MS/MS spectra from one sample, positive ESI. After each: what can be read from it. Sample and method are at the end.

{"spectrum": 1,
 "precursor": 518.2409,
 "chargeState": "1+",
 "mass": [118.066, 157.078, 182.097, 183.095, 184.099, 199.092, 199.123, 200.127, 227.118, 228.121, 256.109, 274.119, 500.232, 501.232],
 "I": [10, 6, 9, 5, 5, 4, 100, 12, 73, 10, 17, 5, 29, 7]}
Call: Likely formula C28H31N5O5 ([M+H]+, ion C28H32N5O5+). Likely class: Diazanaphthalenes. Estimated probability 0.92. Retention time: 3.1 min.

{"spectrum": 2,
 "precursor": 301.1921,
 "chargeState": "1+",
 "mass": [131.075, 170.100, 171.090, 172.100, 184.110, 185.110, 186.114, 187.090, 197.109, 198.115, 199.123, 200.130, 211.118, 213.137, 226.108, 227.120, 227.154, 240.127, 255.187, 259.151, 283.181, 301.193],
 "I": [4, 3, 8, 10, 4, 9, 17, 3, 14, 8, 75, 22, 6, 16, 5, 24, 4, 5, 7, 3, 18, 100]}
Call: Likely formula C18H24N2O2 ([M+H]+, ion C18H25N2O2+). Estimated probability 0.94. Retention time: 3.8 min.

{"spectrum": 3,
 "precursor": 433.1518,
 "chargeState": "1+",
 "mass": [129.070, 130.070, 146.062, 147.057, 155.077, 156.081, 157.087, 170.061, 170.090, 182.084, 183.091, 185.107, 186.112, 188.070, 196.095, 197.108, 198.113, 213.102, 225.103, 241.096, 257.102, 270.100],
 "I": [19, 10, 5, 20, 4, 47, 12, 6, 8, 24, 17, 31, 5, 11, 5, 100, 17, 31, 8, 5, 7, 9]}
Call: Likely formula C23H20N4O5 ([M+H]+, ion C23H21N4O5+). Likely class: Carboxylic acids and derivatives. Estimated probability 0.93. Retention time: 3.2 min.
Structure candidates for C23H20N4O5 [M+H]+, most likely first: Tryptoquivaline G, CC1(C)C(=O)N2c3ccccc3C3(CC(n4cnc5ccccc5c4=O)C(=O)O3)C2N1O (30%); other (70%)

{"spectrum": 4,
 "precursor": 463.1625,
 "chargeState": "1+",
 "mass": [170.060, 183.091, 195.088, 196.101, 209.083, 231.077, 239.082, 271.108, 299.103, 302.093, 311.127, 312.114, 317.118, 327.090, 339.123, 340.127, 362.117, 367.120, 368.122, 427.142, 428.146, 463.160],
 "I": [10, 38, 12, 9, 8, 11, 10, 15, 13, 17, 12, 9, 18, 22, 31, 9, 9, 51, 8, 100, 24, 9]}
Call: Likely formula C24H22N4O6 ([M+H]+, ion C24H23N4O6+). Estimated probability 0.94. Retention time: 2.9 min.

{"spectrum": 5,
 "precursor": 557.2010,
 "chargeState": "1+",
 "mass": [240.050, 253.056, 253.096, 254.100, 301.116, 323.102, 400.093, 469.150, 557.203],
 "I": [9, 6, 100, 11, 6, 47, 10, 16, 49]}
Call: C28H30N4O7, seen as [M+Na]+; assigned to COC(=O)C(CC1(OC(=O)C(C)C)c2ccccc2N2C(=O)C(C)(C)N(O)C21)n1cnc2ccccc2c1=O. Estimated probability 1.00. Retention time: 3.6 min.
Structure candidates for C28H30N4O7 [M+Na]+, most likely first: COC(=O)C(CC1(OC(=O)C(C)C)c2ccccc2N2C(=O)C(C)(C)N(O)C21)n1cnc2ccccc2c1=O (100%); other (0%)

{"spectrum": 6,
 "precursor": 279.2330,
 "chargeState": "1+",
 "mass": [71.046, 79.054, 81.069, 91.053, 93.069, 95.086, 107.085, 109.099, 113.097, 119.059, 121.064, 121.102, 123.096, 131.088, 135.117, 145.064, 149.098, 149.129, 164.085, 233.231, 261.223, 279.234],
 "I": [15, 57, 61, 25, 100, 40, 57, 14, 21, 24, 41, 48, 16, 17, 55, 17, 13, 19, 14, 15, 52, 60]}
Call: Composition C18H31O2+; not identified further. Estimated probability 0.92. Retention time: 3.4 min.

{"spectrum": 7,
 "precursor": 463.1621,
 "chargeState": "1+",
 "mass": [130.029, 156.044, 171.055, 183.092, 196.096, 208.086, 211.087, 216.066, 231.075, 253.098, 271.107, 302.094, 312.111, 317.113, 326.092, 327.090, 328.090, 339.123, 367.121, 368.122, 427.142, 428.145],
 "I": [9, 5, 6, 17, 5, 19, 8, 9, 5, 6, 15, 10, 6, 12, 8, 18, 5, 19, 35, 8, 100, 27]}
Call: Likely formula C24H22N4O6 ([M+H]+, ion C24H23N4O6+). Likely class: Carboxylic acids and derivatives. Estimated probability 0.96. Retention time: 2.8 min.

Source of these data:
Acquired on: Maxis II HD Bruker q-TOF
This injection: run type: standard
Study: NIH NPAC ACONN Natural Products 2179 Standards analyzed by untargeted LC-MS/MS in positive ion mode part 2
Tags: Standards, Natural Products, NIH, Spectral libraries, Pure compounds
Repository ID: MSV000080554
